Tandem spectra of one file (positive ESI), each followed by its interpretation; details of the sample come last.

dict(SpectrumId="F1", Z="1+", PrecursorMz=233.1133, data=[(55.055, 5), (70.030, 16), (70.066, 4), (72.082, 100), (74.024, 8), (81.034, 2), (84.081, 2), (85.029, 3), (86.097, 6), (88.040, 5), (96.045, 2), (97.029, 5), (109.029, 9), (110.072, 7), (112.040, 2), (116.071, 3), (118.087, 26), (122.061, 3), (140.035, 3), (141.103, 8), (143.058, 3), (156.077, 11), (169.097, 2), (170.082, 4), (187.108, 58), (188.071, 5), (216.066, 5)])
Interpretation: C9H17N2O5+; most likely C9H16N2O5 as [M+H]+. No structure assigned. Retention time: 5.1 min.
Candidates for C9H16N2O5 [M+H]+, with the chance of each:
  CC(C)C(NC(=O)CC(N)C(=O)O)C(=O)O: 46%
  Aspartyl-Valine, CC(C)C(NC(=O)C(N)CC(=O)O)C(=O)O: 17%
  not listed: 37%
Annotated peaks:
  55.055 = C4H7+
  70.030 = C3H4NO+
  72.082 = C4H10N+
  74.024 = C2H4NO2+
  86.097 = C5H12N+
  88.040 = C3H6NO2+
  97.029 = C5H5O2+
  109.029 = C6H5O2+
  118.087 = C5H12NO2+
  141.103 = C7H13N2O+
  187.108 = C8H15N2O3+

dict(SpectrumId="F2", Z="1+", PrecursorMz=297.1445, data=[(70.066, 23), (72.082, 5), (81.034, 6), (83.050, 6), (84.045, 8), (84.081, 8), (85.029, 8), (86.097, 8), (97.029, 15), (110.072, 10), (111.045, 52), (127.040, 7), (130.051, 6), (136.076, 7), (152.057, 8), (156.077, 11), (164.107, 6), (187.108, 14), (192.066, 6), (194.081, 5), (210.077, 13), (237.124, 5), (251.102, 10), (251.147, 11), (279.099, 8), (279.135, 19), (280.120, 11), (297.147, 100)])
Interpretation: Ion formula C14H21N2O5+; adduct and structure open. Retention time: 5.2 min.
Annotated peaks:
  70.066 = C4H8N+
  72.082 = C4H10N+
  81.034 = C5H5O+
  83.050 = C5H7O+
  84.045 = C4H6NO+
  84.081 = C5H10N+
  85.029 = C4H5O2+
  86.097 = C5H12N+
  97.029 = C5H5O2+
  111.045 = C6H7O2+
  127.040 = C6H7O3+
  130.051 = C5H8NO3+
  136.076 = C8H10NO+
  164.107 = C10H14NO+
  187.108 = C8H15N2O3+
  192.066 = C10H10NO3+
  210.077 = C10H12NO4+
  237.124 = C12H17N2O3+
  279.135 = C14H19N2O4+
  280.120 = C14H18NO5+
  297.147 = precursor

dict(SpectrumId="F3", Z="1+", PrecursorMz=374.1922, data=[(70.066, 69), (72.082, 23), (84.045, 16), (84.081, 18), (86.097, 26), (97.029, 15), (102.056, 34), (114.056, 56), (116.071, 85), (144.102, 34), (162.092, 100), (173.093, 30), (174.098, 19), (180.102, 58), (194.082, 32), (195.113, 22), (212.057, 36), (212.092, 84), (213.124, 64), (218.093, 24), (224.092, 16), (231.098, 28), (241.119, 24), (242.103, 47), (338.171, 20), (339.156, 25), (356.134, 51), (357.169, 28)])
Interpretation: Ion formula C16H28N3O7+; adduct and structure open. This ion alone may not settle the call. Retention time: 5.2 min.
Annotated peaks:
  70.066 = C4H8N+
  72.082 = C4H10N+
  84.045 = C4H6NO+
  84.081 = C5H10N+
  86.097 = C5H12N+
  97.029 = C5H5O2+
  102.056 = C4H8NO2+
  114.056 = C5H8NO2+
  116.071 = C5H10NO2+
  144.102 = C7H14NO2+
  162.092 = C10H12NO+
  173.093 = C7H13N2O3+
  180.102 = C10H14NO2+
  194.082 = C10H12NO3+
  195.113 = C10H15N2O2+
  212.057 = C9H10NO5+
  212.092 = C10H14NO4+
  213.124 = C10H17N2O3+
  231.098 = C9H15N2O5+
  241.119 = C11H17N2O4+
  242.103 = C11H16NO5+
  339.156 = C16H23N2O6+

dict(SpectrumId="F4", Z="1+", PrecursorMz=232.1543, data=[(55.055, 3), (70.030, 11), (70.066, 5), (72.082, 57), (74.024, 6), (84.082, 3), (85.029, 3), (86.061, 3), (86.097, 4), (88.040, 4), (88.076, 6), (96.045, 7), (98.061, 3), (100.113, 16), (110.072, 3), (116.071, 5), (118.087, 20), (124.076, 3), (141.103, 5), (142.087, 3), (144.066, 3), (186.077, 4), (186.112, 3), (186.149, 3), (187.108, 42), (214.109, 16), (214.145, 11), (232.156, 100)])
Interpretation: Ion formula C11H22NO4+; adduct and structure open. Retention time: 5.2 min.
Annotated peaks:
  55.055 = C4H7+
  70.030 = C3H4NO+
  70.066 = C4H8N+
  72.082 = C4H10N+
  74.024 = C2H4NO2+
  84.082 = C5H10N+
  85.029 = C4H5O2+
  86.061 = C4H8NO+
  86.097 = C5H12N+
  88.040 = C3H6NO2+
  88.076 = C4H10NO+
  96.045 = C5H6NO+
  98.061 = C5H8NO+
  100.113 = C6H14N+
  116.071 = C5H10NO2+
  118.087 = C5H12NO2+
  124.076 = C7H10NO+
  142.087 = C7H12NO2+
  144.066 = C6H10NO3+
  186.112 = C9H16NO3+
  186.149 = C10H20NO2+
  214.145 = C11H20NO3+
  232.156 = precursor

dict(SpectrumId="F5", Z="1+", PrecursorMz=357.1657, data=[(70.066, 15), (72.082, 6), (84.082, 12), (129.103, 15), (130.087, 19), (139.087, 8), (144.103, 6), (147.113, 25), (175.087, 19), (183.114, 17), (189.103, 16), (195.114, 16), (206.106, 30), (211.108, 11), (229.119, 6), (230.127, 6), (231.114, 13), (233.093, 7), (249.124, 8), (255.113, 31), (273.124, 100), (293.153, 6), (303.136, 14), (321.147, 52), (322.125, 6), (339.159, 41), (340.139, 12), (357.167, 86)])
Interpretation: Ion formula C16H25N2O7+; adduct and structure open. Retention time: 5.2 min.
Annotated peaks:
  70.066 = C4H8N+
  72.082 = C4H10N+
  84.082 = C5H10N+
  129.103 = C6H13N2O+
  130.087 = C6H12NO2+
  139.087 = C7H11N2O+
  144.103 = C7H14NO2+
  147.113 = C6H15N2O2+
  175.087 = C10H11N2O+
  183.114 = C9H15N2O2+
  189.103 = C11H13N2O+
  195.114 = C10H15N2O2+
  206.106 = C11H14N2O2+•
  211.108 = C10H15N2O3+
  229.119 = C10H17N2O4+
  231.114 = C13H15N2O2+
  249.124 = C13H17N2O3+
  255.113 = C15H15N2O2+
  273.124 = C15H17N2O3+
  303.136 = C16H19N2O4+
  321.147 = C16H21N2O5+
  357.167 = precursor

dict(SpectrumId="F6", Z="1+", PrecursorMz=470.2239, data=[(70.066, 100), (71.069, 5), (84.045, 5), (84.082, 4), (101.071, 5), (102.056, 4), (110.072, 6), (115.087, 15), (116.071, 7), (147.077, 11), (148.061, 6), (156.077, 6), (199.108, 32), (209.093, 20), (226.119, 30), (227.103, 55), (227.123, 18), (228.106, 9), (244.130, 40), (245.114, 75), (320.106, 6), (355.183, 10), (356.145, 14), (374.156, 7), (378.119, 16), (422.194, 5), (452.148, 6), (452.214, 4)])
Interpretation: Ion formula C20H32N5O8+; adduct and structure open. Retention time: 5.2 min.
Annotated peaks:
  70.066 = C4H8N+
  84.045 = C4H6NO+
  84.082 = C5H10N+
  101.071 = C4H9N2O+
  102.056 = C4H8NO2+
  110.072 = C5H8N3+
  115.087 = C5H11N2O+
  116.071 = C5H10NO2+
  147.077 = C5H11N2O3+
  148.061 = C5H10NO4+
  156.077 = C6H10N3O2+
  199.108 = C9H15N2O3+
  209.093 = C10H13N2O3+
  226.119 = C10H16N3O3+
  227.103 = C10H15N2O4+
  244.130 = C10H18N3O4+
  245.114 = C10H17N2O5+
  355.183 = C12H27N4O8+

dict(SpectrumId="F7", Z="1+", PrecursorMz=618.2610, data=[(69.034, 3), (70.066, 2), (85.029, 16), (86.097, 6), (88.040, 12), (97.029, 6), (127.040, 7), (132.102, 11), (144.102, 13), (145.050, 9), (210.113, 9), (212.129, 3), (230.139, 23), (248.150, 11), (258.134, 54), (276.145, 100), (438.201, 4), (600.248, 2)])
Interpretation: C24H44NO17+; most likely C24H43NO17 as [M+H]+. No structure assigned. Retention time: 5.2 min.
Annotated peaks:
  85.029 = C4H5O2+
  86.097 = C5H12N+
  88.040 = C3H6NO2+
  97.029 = C5H5O2+
  127.040 = C6H7O3+
  132.102 = C6H14NO2+
  144.102 = C7H14NO2+
  145.050 = C6H9O4+
  210.113 = C11H16NO3+
  230.139 = C11H20NO4+
  248.150 = C11H22NO5+
  258.134 = C12H20NO5+
  276.145 = C12H22NO6+

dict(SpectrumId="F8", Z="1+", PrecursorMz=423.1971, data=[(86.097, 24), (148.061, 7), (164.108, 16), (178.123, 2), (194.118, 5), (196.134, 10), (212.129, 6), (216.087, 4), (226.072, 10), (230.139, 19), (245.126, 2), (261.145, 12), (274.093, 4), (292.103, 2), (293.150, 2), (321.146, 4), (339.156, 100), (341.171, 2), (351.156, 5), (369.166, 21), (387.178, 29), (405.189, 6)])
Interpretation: C17H31N2O10+; most likely C17H30N2O10 as [M+H]+. No structure assigned. Retention time: 5.2 min.
Candidates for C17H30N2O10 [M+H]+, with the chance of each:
  CC(C)CC(NCC(=O)C(O)C(O)C(O)CO)C(=O)NC(CCC(=O)O)C(=O)O (in silico): 14%
  N-Fructosyl isoleucylglutamate, CCC(C)C(NCC1(O)OCC(O)C(O)C1O)C(=O)NC(CCC(=O)O)C(=O)O: 5%
  CCC(C)C(NCC(=O)C(O)C(O)C(O)CO)C(=O)NC(CCC(=O)O)C(=O)O (in silico): 3%
  not listed: 78%
Annotated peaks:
  86.097 = C5H12N+
  148.061 = C5H10NO4+
  164.108 = C10H14NO+
  194.118 = C11H16NO2+
  196.134 = C11H18NO2+
  212.129 = C11H18NO3+
  216.087 = C9H14NO5+
  226.072 = C10H12NO5+
  230.139 = C11H20NO4+
  261.145 = C11H21N2O5+
  274.093 = C11H16NO7+
  339.156 = C16H23N2O6+
  351.156 = C17H23N2O6+
  369.166 = C17H25N2O7+
  387.178 = C17H27N2O8+
  405.189 = C17H29N2O9+

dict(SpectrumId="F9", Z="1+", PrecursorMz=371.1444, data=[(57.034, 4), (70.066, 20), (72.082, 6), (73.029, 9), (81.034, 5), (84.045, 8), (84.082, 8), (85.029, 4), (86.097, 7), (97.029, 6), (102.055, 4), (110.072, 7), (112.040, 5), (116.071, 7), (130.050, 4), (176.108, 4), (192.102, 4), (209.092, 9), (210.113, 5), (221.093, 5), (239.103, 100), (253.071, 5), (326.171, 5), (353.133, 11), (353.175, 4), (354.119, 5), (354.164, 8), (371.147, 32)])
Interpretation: Ion formula C16H23N2O8+; adduct and structure open. This ion alone may not settle the call. Retention time: 5.3 min.
Annotated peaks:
  57.034 = C3H5O+
  70.066 = C4H8N+
  72.082 = C4H10N+
  73.029 = C3H5O2+
  81.034 = C5H5O+
  84.045 = C4H6NO+
  84.082 = C5H10N+
  85.029 = C4H5O2+
  86.097 = C5H12N+
  97.029 = C5H5O2+
  102.055 = C4H8NO2+
  112.040 = C5H6NO2+
  116.071 = C5H10NO2+
  209.092 = C10H13N2O3+
  210.113 = C11H16NO3+
  221.093 = C11H13N2O3+
  239.103 = C11H15N2O4+
  253.071 = C12H13O6+
  354.119 = C16H20NO8+
  371.147 = precursor

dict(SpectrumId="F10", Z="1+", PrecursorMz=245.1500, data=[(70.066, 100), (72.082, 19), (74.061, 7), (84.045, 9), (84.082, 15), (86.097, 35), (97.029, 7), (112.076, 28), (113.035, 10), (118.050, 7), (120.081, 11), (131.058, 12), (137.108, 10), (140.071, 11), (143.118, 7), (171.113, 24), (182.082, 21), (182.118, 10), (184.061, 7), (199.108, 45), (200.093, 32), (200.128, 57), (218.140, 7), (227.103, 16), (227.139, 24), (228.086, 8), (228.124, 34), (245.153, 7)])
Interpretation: Best ion formula, uncertain: C11H21N2O4+. Retention time: 5.2 min.
Annotated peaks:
  70.066 = C4H8N+
  72.082 = C4H10N+
  74.061 = C3H8NO+
  84.045 = C4H6NO+
  84.082 = C5H10N+
  86.097 = C5H12N+
  97.029 = C5H5O2+
  112.076 = C6H10NO+
  113.035 = C4H5N2O2+
  118.050 = C4H8NO3+
  120.081 = C8H10N+
  137.108 = C8H13N2+
  140.071 = C7H10NO2+
  143.118 = C7H15N2O+
  171.113 = C8H15N2O2+
  182.082 = C9H12NO3+
  182.118 = C10H16NO2+
  199.108 = C9H15N2O3+
  200.093 = C9H14NO4+
  200.128 = C10H18NO3+
  218.140 = C10H20NO4+
  227.139 = C11H19N2O3+
  228.124 = C11H18NO4+
  245.153 = precursor

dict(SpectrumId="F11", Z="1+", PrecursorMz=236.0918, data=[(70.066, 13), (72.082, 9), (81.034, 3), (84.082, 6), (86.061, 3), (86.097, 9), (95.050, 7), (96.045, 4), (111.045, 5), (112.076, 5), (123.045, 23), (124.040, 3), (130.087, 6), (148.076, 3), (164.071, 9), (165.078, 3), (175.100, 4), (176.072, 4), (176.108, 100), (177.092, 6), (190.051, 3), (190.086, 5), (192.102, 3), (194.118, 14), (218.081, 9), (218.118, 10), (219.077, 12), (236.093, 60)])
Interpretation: Ion formula C12H14NO4+; adduct and structure open. Retention time: 5.2 min.
Annotated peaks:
  70.066 = C4H8N+
  72.082 = C4H10N+
  84.082 = C5H10N+
  95.050 = C6H7O+
  96.045 = C5H6NO+
  111.045 = C6H7O2+
  112.076 = C6H10NO+
  123.045 = C7H7O2+
  164.071 = C9H10NO2+
  177.092 = C11H13O2+
  236.093 = precursor

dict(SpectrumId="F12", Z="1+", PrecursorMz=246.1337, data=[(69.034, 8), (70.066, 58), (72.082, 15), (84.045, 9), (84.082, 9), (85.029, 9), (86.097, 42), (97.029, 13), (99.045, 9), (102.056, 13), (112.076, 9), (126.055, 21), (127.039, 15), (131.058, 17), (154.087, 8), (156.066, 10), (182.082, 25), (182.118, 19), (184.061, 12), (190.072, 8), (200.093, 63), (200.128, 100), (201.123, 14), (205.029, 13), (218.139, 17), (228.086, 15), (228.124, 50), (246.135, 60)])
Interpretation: Ion formula C11H20NO5+; adduct and structure open. Retention time: 5.3 min.
Annotated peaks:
  69.034 = C4H5O+
  70.066 = C4H8N+
  72.082 = C4H10N+
  84.045 = C4H6NO+
  84.082 = C5H10N+
  85.029 = C4H5O2+
  86.097 = C5H12N+
  97.029 = C5H5O2+
  99.045 = C5H7O2+
  102.056 = C4H8NO2+
  112.076 = C6H10NO+
  126.055 = C6H8NO2+
  127.039 = C6H7O3+
  154.087 = C8H12NO2+
  156.066 = C7H10NO3+
  182.082 = C9H12NO3+
  182.118 = C10H16NO2+
  184.061 = C8H10NO4+
  190.072 = C7H12NO5+
  200.093 = C9H14NO4+
  200.128 = C10H18NO3+
  218.139 = C10H20NO4+
  228.124 = C11H18NO4+
  246.135 = precursor

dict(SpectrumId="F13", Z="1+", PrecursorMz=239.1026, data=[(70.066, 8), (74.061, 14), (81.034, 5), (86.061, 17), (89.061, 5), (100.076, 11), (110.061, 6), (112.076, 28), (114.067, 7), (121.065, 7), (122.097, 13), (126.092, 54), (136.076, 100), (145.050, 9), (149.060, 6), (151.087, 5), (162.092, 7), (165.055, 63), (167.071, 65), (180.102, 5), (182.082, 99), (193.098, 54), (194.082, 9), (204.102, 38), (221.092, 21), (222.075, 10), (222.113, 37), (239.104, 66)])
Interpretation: Ion formula C11H15N2O4+; adduct and structure open. Retention time: 5.3 min.
Annotated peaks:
  70.066 = C4H8N+
  74.061 = C3H8NO+
  81.034 = C5H5O+
  86.061 = C4H8NO+
  89.061 = C4H9O2+
  100.076 = C5H10NO+
  110.061 = C6H8NO+
  112.076 = C6H10NO+
  121.065 = C8H9O+
  122.097 = C8H12N+
  126.092 = C7H12NO+
  136.076 = C8H10NO+
  145.050 = C6H9O4+
  149.060 = C9H9O2+
  151.087 = C8H11N2O+
  162.092 = C10H12NO+
  165.055 = C9H9O3+
  167.071 = C9H11O3+
  180.102 = C10H14NO2+
  182.082 = C9H12NO3+
  193.098 = C10H13N2O2+
  194.082 = C10H12NO3+
  221.092 = C11H13N2O3+
  239.104 = precursor

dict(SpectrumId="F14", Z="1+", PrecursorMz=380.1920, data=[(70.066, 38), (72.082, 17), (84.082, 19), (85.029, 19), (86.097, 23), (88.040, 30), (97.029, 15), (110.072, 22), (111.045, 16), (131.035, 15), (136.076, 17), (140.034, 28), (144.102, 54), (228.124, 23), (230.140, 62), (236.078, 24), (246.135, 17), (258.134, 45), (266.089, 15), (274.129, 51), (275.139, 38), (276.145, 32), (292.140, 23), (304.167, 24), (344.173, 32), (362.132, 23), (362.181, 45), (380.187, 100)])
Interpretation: The ion is best explained as C16H30NO9+. Retention time: 5.1 min.
Annotated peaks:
  70.066 = C4H8N+
  72.082 = C4H10N+
  84.082 = C5H10N+
  85.029 = C4H5O2+
  86.097 = C5H12N+
  88.040 = C3H6NO2+
  97.029 = C5H5O2+
  111.045 = C6H7O2+
  131.035 = C5H7O4+
  136.076 = C8H10NO+
  140.034 = C6H6NO3+
  144.102 = C7H14NO2+
  228.124 = C11H18NO4+
  230.140 = C11H20NO4+
  236.078 = C8H14NO7+
  246.135 = C11H20NO5+
  258.134 = C12H20NO5+
  266.089 = C9H16NO8+
  274.129 = C12H20NO6+
  276.145 = C12H22NO6+
  292.140 = C12H22NO7+
  344.173 = C16H26NO7+

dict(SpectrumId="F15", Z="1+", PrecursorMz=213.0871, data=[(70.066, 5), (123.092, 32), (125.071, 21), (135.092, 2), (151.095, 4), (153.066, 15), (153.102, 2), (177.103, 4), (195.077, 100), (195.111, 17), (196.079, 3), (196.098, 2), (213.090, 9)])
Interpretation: Ion formula C9H13N2O4+; adduct and structure open. Retention time: 5.2 min.
Annotated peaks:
  70.066 = C4H8N+
  123.092 = C7H11N2+
  125.071 = C6H9N2O+
  153.066 = C7H9N2O2+
  195.077 = C9H11N2O3+
  213.090 = precursor

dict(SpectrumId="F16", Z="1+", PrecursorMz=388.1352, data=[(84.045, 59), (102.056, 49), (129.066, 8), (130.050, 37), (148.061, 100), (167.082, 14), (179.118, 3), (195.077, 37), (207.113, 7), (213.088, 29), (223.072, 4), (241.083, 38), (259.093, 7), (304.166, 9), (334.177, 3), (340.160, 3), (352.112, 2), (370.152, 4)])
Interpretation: C15H22N3O9+; most likely C15H21N3O9 as [M+H]+. No structure assigned. Retention time: 5.2 min.
Candidates, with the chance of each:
  O=C(O)CCC(NC(=O)C(CCC(=O)O)NC(=O)C1CCC(=O)N1)C(=O)O as [M+H]+ (in silico): 15%
  H-Glu-Glu-Glu-OH, NC(CCC(=O)O)C(=O)NC(CCC(=O)O)C(=O)NC(CCC(=O)O)C(=O)O as [M+H-H2O]+: 11%
  not listed: 74%
Annotated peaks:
  84.045 = C4H6NO+
  102.056 = C4H8NO2+
  129.066 = C5H9N2O2+
  130.050 = C5H8NO3+
  148.061 = C5H10NO4+
  167.082 = C8H11N2O2+
  195.077 = C9H11N2O3+
  207.113 = C11H15N2O2+
  213.088 = C9H13N2O4+
  241.083 = C10H13N2O5+
  259.093 = C10H15N2O6+

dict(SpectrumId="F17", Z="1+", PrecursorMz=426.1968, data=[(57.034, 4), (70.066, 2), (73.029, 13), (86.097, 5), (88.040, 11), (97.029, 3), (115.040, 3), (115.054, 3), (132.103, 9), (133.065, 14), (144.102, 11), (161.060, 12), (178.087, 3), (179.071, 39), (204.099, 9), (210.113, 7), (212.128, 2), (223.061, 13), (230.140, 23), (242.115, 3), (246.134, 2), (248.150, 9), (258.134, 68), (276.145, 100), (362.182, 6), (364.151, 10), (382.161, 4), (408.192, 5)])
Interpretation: C17H32NO11+; most likely C17H31NO11 as [M+H]+. No structure assigned. Retention time: 5.3 min.
Annotated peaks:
  57.034 = C3H5O+
  73.029 = C3H5O2+
  86.097 = C5H12N+
  88.040 = C3H6NO2+
  132.103 = C6H14NO2+
  133.065 = C9H9O+
  144.102 = C7H14NO2+
  161.060 = C10H9O2+
  179.071 = C10H11O3+
  210.113 = C11H16NO3+
  223.061 = C11H11O5+
  230.140 = C11H20NO4+
  248.150 = C11H22NO5+
  258.134 = C12H20NO5+
  276.145 = C12H22NO6+
  362.182 = C16H28NO8+

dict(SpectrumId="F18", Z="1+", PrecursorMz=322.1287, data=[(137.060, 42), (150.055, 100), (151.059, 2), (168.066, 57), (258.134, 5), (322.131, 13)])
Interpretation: C16H20NO6+; most likely C16H19NO6 as [M+H]+. No structure assigned. Retention time: 5.3 min.
Annotated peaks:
  137.060 = C8H9O2+
  150.055 = C8H8NO2+
  168.066 = C8H10NO3+
  322.131 = precursor

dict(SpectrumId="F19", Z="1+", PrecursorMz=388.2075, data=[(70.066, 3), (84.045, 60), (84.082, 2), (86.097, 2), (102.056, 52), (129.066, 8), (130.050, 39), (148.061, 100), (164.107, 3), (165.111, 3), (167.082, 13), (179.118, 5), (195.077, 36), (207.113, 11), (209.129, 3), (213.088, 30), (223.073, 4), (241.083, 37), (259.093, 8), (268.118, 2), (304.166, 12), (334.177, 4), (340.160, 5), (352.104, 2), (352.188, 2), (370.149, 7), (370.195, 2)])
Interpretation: C17H30N3O7+; most likely C17H29N3O7 as [M+H]+. No structure assigned. Retention time: 5.2 min.
Annotated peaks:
  84.045 = C4H6NO+
  102.056 = C4H8NO2+
  129.066 = C5H9N2O2+
  130.050 = C5H8NO3+
  148.061 = C5H10NO4+
  167.082 = C8H11N2O2+
  179.118 = C10H15N2O+
  195.077 = C9H11N2O3+
  207.113 = C11H15N2O2+
  213.088 = C9H13N2O4+
  241.083 = C10H13N2O5+
  259.093 = C10H15N2O6+
  304.166 = C16H22N3O3+

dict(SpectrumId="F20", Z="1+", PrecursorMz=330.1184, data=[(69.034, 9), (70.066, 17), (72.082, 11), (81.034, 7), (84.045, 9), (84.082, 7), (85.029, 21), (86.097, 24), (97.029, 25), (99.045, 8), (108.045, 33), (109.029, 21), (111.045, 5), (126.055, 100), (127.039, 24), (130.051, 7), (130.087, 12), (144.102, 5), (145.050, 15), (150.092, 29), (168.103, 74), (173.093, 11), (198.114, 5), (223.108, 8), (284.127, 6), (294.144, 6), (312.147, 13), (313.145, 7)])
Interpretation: C14H20NO8+; most likely C14H19NO8 as [M+H]+. No structure assigned. Retention time: 5.2 min.
Annotated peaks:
  69.034 = C4H5O+
  70.066 = C4H8N+
  72.082 = C4H10N+
  81.034 = C5H5O+
  84.045 = C4H6NO+
  84.082 = C5H10N+
  85.029 = C4H5O2+
  86.097 = C5H12N+
  97.029 = C5H5O2+
  99.045 = C5H7O2+
  108.045 = C6H6NO+
  109.029 = C6H5O2+
  111.045 = C6H7O2+
  126.055 = C6H8NO2+
  127.039 = C6H7O3+
  130.051 = C5H8NO3+
  130.087 = C6H12NO2+
  144.102 = C7H14NO2+
  145.050 = C6H9O4+
  150.092 = C9H12NO+
  168.103 = C9H14NO2+
  198.114 = C10H16NO3+

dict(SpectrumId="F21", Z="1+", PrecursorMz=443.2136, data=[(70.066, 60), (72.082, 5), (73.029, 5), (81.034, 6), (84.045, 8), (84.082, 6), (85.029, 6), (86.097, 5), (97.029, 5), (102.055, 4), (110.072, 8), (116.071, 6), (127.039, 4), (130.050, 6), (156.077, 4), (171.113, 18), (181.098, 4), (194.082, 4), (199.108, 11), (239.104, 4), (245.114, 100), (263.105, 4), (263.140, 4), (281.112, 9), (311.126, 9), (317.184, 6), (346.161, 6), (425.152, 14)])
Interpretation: C19H31N4O8+; most likely C19H30N4O8 as [M+H]+. No structure assigned. Retention time: 5.2 min.
Annotated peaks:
  70.066 = C4H8N+
  72.082 = C4H10N+
  73.029 = C3H5O2+
  81.034 = C5H5O+
  84.045 = C4H6NO+
  84.082 = C5H10N+
  85.029 = C4H5O2+
  86.097 = C5H12N+
  97.029 = C5H5O2+
  102.055 = C4H8NO2+
  110.072 = C5H8N3+
  116.071 = C5H10NO2+
  130.050 = C5H8NO3+
  156.077 = C6H10N3O2+
  171.113 = C8H15N2O2+
  194.082 = C10H12NO3+
  239.104 = C11H15N2O4+
  245.114 = C10H17N2O5+
  263.105 = C13H15N2O4+
  263.140 = C14H19N2O3+
  311.126 = C14H19N2O6+
  317.184 = C13H25N4O5+

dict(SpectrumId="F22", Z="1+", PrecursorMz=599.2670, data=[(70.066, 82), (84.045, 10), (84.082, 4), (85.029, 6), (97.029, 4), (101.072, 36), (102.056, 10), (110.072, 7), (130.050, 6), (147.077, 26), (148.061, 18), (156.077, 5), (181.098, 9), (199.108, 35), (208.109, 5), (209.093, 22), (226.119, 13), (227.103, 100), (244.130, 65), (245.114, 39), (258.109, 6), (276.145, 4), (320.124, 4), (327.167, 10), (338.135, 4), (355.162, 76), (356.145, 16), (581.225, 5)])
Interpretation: C25H39N6O11+; most likely C25H38N6O11 as [M+H]+. No structure assigned. Retention time: 5.3 min.
Annotated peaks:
  70.066 = C4H8N+
  84.045 = C4H6NO+
  85.029 = C4H5O2+
  101.072 = C4H9N2O+
  102.056 = C4H8NO2+
  110.072 = C5H8N3+
  130.050 = C5H8NO3+
  147.077 = C5H11N2O3+
  148.061 = C5H10NO4+
  156.077 = C6H10N3O2+
  181.098 = C9H13N2O2+
  199.108 = C9H15N2O3+
  208.109 = C10H14N3O2+
  209.093 = C10H13N2O3+
  226.119 = C10H16N3O3+
  227.103 = C10H15N2O4+
  244.130 = C10H18N3O4+
  245.114 = C10H17N2O5+
  338.135 = C15H20N3O6+

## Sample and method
Source given for the study: cereal vinegar sediment (food)
Instrument: Q Exactive HF-X
Run details: method: positive mode, HSS T3, Q Exactive HF-X; material: cereal vinegar sediment; extract: 80% methanol
Data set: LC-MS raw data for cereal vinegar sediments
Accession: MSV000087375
